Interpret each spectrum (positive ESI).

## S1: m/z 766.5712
124.999  1%; 184.073  25% C5H15NO4P+; 480.343  1%; 526.326  2% C28H49NO6P+; 625.517  16%; 764.125  1%; 766.569  100% C44H81NO7P+ (precursor)
Call: ether phosphatidylcholine; PC O-36:5; C44H80NO7P; [M+H]+. tR 397 s.

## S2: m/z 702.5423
279.268  3% C19H35O+; 292.300  2% C20H38N+; 311.254  3%; 313.277  10% C22H35N+•; 339.288  33% C21H39O3+; 364.263  16%; 390.270  3%; 392.289  4%; 561.532  15%; 702.545  100% C39H77NO7P+ (precursor)
Call: Ion C39H77NO7P+, likely [M+H]+ of C39H76NO7P; structure open. Class: Glycerophospholipids. tR 432 s.

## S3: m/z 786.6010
86.098  1%; 125.000  3% C2H6O4P+; 184.073  26% C5H15NO4P+; 184.859  2%; 184.966  2%; 185.066  2%; 185.169  2%; 524.368  2% C26H55NO7P+; 784.090  7%; 786.595  100% C44H85NO8P+ (precursor)
Call: Level 3: PC 36:2 | C44H84NO8P | [M+H]+. tR 415 s.

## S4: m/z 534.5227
252.268  8% C17H34N+; 264.268  79% C18H34N+; 270.279  2%; 282.279  12% C18H36NO+; 504.513  4% C34H66NO+ (loss of CH2O); 516.510  12%; 534.523  100% C35H68NO2+ (precursor)
Call: Composition C35H68NO2+; not identified further. tR 425 s.

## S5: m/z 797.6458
184.073  100% C5H15NO4P+; 185.076  8%; 502.333  3%; 625.516  4%; 749.512  8%; 786.593  58%; 787.595  10%
Call: Lipid SM 41:3;O2 (C46H89N2O6P, [M+H]+); chains and positions are not fixed. tR 419 s.

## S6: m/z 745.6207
184.073  37% C5H15NO4P+; 603.526  1%; 604.536  17%; 727.608  1%; 745.616  100% C42H86N2O6P+ (precursor)
Call: Level 3: SM 37:1;O2 | C42H85N2O6P | [M+H]+. tR 414 s.

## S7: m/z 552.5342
252.268  17% C17H34N+; 264.268  98% C18H34N+; 270.278  4%; 282.279  24% C18H36NO+; 504.513  8% C34H66NO+ (loss of CH4O2); 516.513  24% C35H66NO+ (loss of 2 H2O); 532.825  2%; 534.523  100% C35H68NO2+ (loss of H2O); 552.534  28% C35H70NO3+ (precursor)
Call: ceramide; Cer 18:1;O2/17:0; C35H69NO3; [M+H]+. tR 427 s.

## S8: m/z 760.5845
86.098  1%; 125.000  3% C2H6O4P+; 184.073  29% C5H15NO4P+; 184.857  1%; 184.962  2%; 185.167  1%; 496.338  2% C24H51NO7P+; 577.517  1%; 758.158  5%; 760.581  100% C42H83NO8P+ (precursor)
Call: Level 3: PC 34:1 | C42H82NO8P | [M+H]+. tR 408 s.

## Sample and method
Organism: Homo sapiens
Material: plasma
Project: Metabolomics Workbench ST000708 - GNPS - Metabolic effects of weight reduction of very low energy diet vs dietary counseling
